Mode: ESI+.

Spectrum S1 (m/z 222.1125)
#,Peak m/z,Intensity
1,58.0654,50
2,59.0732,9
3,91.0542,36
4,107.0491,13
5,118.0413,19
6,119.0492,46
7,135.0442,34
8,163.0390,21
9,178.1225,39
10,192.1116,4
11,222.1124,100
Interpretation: Ion formula C12H16NO3+; adduct and structure open. Observed at 400 s.
Peak formulas, by exact mass: 58.0654 C3H8N+; 91.0542 C7H7+; 107.0491 C7H7O+; 118.0413 C8H6O+•; 119.0492 C8H7O+; 135.0442 C8H7O2+ (loss of C4H9NO); 163.0390 C9H7O3+ (loss of C3H9N); 178.1225 C11H16NO+ (loss of CO2); 222.1124 C12H16NO3+ precursor

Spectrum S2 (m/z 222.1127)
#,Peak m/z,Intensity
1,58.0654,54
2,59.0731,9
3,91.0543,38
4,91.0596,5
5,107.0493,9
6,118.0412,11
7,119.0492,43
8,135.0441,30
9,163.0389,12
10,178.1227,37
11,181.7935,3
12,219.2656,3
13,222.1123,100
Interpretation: Ion formula C12H16NO3+; adduct and structure open. Observed at 403 s.
Peak formulas, by exact mass: 58.0654 C3H8N+; 91.0543 C7H7+; 107.0493 C7H7O+; 118.0412 C8H6O+•; 119.0492 C8H7O+; 135.0441 C8H7O2+ (loss of C4H9NO); 163.0389 C9H7O3+ (loss of C3H9N); 178.1227 C11H16NO+ (loss of CO2); 222.1123 C12H16NO3+ precursor

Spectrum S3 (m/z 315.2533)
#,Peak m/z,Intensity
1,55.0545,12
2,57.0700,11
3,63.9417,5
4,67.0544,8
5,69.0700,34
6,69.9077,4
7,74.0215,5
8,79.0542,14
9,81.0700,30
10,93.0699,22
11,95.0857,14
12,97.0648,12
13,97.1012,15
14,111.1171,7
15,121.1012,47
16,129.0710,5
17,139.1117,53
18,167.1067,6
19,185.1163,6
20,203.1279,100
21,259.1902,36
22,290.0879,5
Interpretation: [M+H]+, C18H34O4, CCCCOC(=O)CCCCCCCCC(=O)OCCCC, Dibutyl sebacate [level 2]. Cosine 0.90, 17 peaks. Observed at 404 s.
Peak formulas, by exact mass: 55.0545 C4H7+; 57.0700 C4H9+ (piece *CCCC); 67.0544 C5H7+; 69.0700 C5H9+; 79.0542 C6H7+; 81.0700 C6H9+; 93.0699 C7H9+; 95.0857 C7H11+; 97.0648 C6H9O+; 97.1012 C7H13+; 111.1171 C8H15+; 121.1012 C9H13+; 139.1117 C9H15O+; 167.1067 C10H15O2+; 185.1163 C10H17O3+; 203.1279 C10H19O4+; 259.1902 C14H27O4+ (piece *OC(=O)CCCCCCCCC(=O)OCCCC)

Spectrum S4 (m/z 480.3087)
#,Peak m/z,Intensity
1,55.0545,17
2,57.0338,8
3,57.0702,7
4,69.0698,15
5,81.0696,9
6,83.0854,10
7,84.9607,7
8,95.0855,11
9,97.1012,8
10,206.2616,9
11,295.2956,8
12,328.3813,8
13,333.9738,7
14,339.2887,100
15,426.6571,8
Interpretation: lysophosphatidylethanolamine; LPE 18:1; C23H46NO7P; [M+H]+. Observed at 404 s.
Peak formulas, by exact mass: 55.0545 C4H7+; 57.0338 C3H5O+; 57.0702 C4H9+; 69.0698 C5H9+; 81.0696 C6H9+; 83.0854 C6H11+; 95.0855 C7H11+; 97.1012 C7H13+; 339.2887 C21H39O3+

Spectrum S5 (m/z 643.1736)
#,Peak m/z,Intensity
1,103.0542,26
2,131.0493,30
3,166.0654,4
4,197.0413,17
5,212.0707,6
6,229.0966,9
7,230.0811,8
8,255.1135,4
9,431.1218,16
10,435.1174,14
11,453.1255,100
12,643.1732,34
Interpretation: Unassigned. Observed at 405 s.

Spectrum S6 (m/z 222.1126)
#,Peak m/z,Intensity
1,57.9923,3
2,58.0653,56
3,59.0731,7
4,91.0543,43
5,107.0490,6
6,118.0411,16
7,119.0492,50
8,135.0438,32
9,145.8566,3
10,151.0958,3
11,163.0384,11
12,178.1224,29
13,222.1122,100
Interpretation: Ion formula C12H16NO3+; adduct and structure open. Observed at 407 s.
Peak formulas, by exact mass: 57.9923 CNO2+; 58.0653 C3H8N+; 91.0543 C7H7+; 107.0490 C7H7O+; 118.0411 C8H6O+•; 119.0492 C8H7O+; 135.0438 C8H7O2+ (loss of C4H9NO); 163.0384 C9H7O3+ (loss of C3H9N); 178.1224 C11H16NO+ (loss of CO2); 222.1122 C12H16NO3+ precursor

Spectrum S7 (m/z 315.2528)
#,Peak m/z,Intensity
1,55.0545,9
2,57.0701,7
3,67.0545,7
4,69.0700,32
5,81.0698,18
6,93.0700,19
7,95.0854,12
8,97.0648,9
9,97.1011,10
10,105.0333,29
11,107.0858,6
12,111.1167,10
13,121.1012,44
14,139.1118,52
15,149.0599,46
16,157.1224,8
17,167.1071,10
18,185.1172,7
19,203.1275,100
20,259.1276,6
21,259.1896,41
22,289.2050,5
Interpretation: [M+H]+ of C18H34O4. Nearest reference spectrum Dibutyl sebacate, CCCCOC(=O)CCCCCCCCC(=O)OCCCC; the fit is partial, so an isomer is as likely. (Fatty Acyls). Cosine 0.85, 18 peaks. Observed at 407 s.
Peak formulas, by exact mass: 55.0545 C4H7+; 57.0701 C4H9+; 67.0545 C5H7+; 69.0700 C5H9+; 81.0698 C6H9+; 93.0700 C7H9+; 95.0854 C7H11+; 97.0648 C6H9O+; 97.1011 C7H13+; 107.0858 C8H11+; 111.1167 C8H15+; 121.1012 C9H13+; 139.1118 C9H15O+; 157.1224 C9H17O2+; 167.1071 C10H15O2+; 185.1172 C10H17O3+; 203.1275 C10H19O4+; 259.1896 C14H27O4+ (loss of C4H8)

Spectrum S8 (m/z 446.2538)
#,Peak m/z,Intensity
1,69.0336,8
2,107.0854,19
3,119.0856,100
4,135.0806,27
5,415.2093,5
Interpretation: C25H36NO6+; most likely C25H32O6 as [M+NH4]+. No structure assigned. Observed at 410 s.
Structure candidates for C25H32O6 [M+NH4]+, most likely first: Cc1ccc(C2OC(C(O)CO)C3OC(c4ccc(C)c(C)c4)OC(C)C3O2)cc1C 0.13; Cc1ccc(C2OC3COC(c4ccc(C(C)C)cc4)OC3C(C(O)CO)O2)cc1C 0.09; Cc1ccc(C2OCC3OC(c4ccc(C(C)C)cc4)OC(C(O)CO)C3O2)cc1C 0.05; none of these 0.73
Peak formulas, by exact mass: 69.0336 C4H5O+; 107.0854 C8H11+; 119.0856 C9H11+; 135.0806 C9H11O+

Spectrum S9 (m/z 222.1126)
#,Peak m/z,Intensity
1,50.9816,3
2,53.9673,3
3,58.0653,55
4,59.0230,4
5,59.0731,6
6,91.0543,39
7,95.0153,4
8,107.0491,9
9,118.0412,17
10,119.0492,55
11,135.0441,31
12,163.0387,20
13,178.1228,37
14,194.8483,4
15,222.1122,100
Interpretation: Ion formula C12H16NO3+; adduct and structure open. Observed at 411 s.
Peak formulas, by exact mass: 58.0653 C3H8N+; 91.0543 C7H7+; 107.0491 C7H7O+; 118.0412 C8H6O+•; 119.0492 C8H7O+; 135.0441 C8H7O2+ (loss of C4H9NO); 163.0387 C9H7O3+ (loss of C3H9N); 178.1228 C11H16NO+ (loss of CO2); 222.1122 C12H16NO3+ precursor

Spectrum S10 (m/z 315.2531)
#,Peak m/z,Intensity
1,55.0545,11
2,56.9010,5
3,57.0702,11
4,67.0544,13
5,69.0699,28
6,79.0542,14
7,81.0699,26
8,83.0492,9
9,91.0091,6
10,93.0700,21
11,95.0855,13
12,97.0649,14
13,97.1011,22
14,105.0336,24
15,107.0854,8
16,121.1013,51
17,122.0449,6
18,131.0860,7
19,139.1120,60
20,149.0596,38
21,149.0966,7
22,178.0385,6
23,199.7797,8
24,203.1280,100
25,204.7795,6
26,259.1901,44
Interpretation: Formula C18H34O4, ion [M+H]+. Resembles Dibutyl sebacate (CCCCOC(=O)CCCCCCCCC(=O)OCCCC) but not peak for peak; possibly an isomer. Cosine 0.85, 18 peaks. Observed at 411 s.
Peak formulas, by exact mass: 55.0545 C4H7+; 57.0702 C4H9+; 67.0544 C5H7+; 69.0699 C5H9+; 79.0542 C6H7+; 81.0699 C6H9+; 83.0492 C5H7O+; 93.0700 C7H9+; 95.0855 C7H11+; 97.0649 C6H9O+; 97.1011 C7H13+; 107.0854 C8H11+; 121.1013 C9H13+; 131.0860 C10H11+; 139.1120 C9H15O+; 149.0966 C10H13O+; 203.1280 C10H19O4+; 259.1901 C14H27O4+ (loss of C4H8)

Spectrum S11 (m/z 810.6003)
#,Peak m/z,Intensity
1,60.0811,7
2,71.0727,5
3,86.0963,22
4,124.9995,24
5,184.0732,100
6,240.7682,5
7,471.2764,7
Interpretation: Fragments are those of a phosphatidylcholine. Mass fits PC 38:4, C46H84NO8P, as [M+H]+. Only the total of carbons and double bonds is known. Observed at 413 s.
Peak formulas, by exact mass: 60.0811 C3H10N+; 86.0963 C5H12N+; 124.9995 C2H6O4P+; 184.0732 C5H15NO4P+

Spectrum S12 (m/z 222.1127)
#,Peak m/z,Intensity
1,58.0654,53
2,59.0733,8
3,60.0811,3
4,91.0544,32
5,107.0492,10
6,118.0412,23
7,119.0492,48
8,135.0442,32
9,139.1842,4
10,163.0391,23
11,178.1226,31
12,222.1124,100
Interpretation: Ion formula C12H16NO3+; adduct and structure open. Observed at 414 s.
Peak formulas, by exact mass: 58.0654 C3H8N+; 60.0811 C3H10N+; 91.0544 C7H7+; 107.0492 C7H7O+; 118.0412 C8H6O+•; 119.0492 C8H7O+; 135.0442 C8H7O2+ (loss of C4H9NO); 163.0391 C9H7O3+ (loss of C3H9N); 178.1226 C11H16NO+ (loss of CO2); 222.1124 C12H16NO3+ precursor

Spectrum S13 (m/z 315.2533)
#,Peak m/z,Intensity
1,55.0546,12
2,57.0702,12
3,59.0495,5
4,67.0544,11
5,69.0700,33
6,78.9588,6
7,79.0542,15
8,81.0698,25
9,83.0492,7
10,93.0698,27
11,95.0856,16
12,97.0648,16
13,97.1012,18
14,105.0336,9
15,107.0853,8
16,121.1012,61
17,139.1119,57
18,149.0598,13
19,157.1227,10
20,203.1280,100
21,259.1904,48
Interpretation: [M+H]+, C18H34O4, CCCCOC(=O)CCCCCCCCC(=O)OCCCC, Dibutyl sebacate [level 2]. Compound class: Lipids and lipid-like molecules / Fatty Acyls. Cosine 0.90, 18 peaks. Observed at 415 s.
Peak formulas, by exact mass: 55.0546 C4H7+; 57.0702 C4H9+ (piece *CCCC); 59.0495 C3H7O+; 67.0544 C5H7+; 69.0700 C5H9+; 79.0542 C6H7+; 81.0698 C6H9+; 83.0492 C5H7O+; 93.0698 C7H9+; 95.0856 C7H11+; 97.0648 C6H9O+; 97.1012 C7H13+; 107.0853 C8H11+; 121.1012 C9H13+; 139.1119 C9H15O+; 157.1227 C9H17O2+ (piece *CCCCC(=O)OCCCC); 203.1280 C10H19O4+; 259.1904 C14H27O4+ (piece *OC(=O)CCCCCCCCC(=O)OCCCC)

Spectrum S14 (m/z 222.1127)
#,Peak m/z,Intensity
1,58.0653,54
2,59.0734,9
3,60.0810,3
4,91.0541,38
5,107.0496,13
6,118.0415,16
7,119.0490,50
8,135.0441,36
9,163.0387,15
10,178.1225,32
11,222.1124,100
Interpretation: Ion formula C12H16NO3+; adduct and structure open. Observed at 418 s.
Peak formulas, by exact mass: 58.0653 C3H8N+; 60.0810 C3H10N+; 91.0541 C7H7+; 107.0496 C7H7O+; 118.0415 C8H6O+•; 119.0490 C8H7O+; 135.0441 C8H7O2+ (loss of C4H9NO); 163.0387 C9H7O3+ (loss of C3H9N); 178.1225 C11H16NO+ (loss of CO2); 222.1124 C12H16NO3+ precursor

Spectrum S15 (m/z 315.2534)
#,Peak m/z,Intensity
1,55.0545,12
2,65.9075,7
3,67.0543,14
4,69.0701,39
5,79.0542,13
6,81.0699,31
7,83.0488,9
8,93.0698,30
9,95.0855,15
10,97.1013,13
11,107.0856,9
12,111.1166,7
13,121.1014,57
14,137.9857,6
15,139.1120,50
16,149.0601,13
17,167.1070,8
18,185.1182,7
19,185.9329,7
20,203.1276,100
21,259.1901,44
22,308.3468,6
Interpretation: [M+H]+, C18H34O4, CCCCOC(=O)CCCCCCCCC(=O)OCCCC, Dibutyl sebacate [level 2]. (Fatty Acyls). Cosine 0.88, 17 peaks. Observed at 419 s.
Peak formulas, by exact mass: 55.0545 C4H7+; 67.0543 C5H7+; 69.0701 C5H9+; 79.0542 C6H7+; 81.0699 C6H9+; 83.0488 C5H7O+; 93.0698 C7H9+; 95.0855 C7H11+; 97.1013 C7H13+; 107.0856 C8H11+; 111.1166 C8H15+; 121.1014 C9H13+; 139.1120 C9H15O+; 167.1070 C10H15O2+; 185.1182 C10H17O3+; 203.1276 C10H19O4+; 259.1901 C14H27O4+ (piece *OC(=O)CCCCCCCCC(=O)OCCCC)

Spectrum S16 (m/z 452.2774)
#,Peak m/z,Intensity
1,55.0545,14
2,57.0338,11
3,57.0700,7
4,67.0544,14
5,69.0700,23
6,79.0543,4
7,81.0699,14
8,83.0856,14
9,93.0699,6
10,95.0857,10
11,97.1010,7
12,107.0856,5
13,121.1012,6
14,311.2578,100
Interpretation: [M+H]+ of LPE 16:1, C21H42NO7P (rule-based lipid annotation). Observed at 419 s.
Peak formulas, by exact mass: 55.0545 C4H7+; 57.0338 C3H5O+; 57.0700 C4H9+; 67.0544 C5H7+; 69.0700 C5H9+; 79.0543 C6H7+; 81.0699 C6H9+; 83.0856 C6H11+; 93.0699 C7H9+; 95.0857 C7H11+; 97.1010 C7H13+; 107.0856 C8H11+; 121.1012 C9H13+; 311.2578 C19H35O3+

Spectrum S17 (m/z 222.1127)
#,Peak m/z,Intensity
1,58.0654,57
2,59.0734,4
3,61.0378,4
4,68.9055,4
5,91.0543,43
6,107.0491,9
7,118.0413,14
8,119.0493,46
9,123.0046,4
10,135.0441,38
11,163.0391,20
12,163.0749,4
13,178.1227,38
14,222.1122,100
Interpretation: Ion formula C12H16NO3+; adduct and structure open. Observed at 422 s.
Peak formulas, by exact mass: 58.0654 C3H8N+; 91.0543 C7H7+; 107.0491 C7H7O+; 118.0413 C8H6O+•; 119.0493 C8H7O+; 135.0441 C8H7O2+ (loss of C4H9NO); 163.0391 C9H7O3+ (loss of C3H9N); 163.0749 C10H11O2+ (loss of C2H5NO); 178.1227 C11H16NO+ (loss of CO2); 222.1122 C12H16NO3+ precursor

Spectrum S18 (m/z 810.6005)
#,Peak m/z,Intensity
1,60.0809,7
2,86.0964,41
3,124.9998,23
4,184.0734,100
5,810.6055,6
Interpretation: [M+H]+ of PC 38:4, C46H84NO8P (rule-based lipid annotation). Observed at 422 s.
Peak formulas, by exact mass: 60.0809 C3H10N+; 86.0964 C5H12N+; 124.9998 C2H6O4P+; 184.0734 C5H15NO4P+; 810.6055 C46H85NO8P+ precursor

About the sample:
Organism or sample type: Homo sapiens
Acquired on: Q Exactive
Clinical group: cystic fibrosis
Treatment: before Trikafta
Project: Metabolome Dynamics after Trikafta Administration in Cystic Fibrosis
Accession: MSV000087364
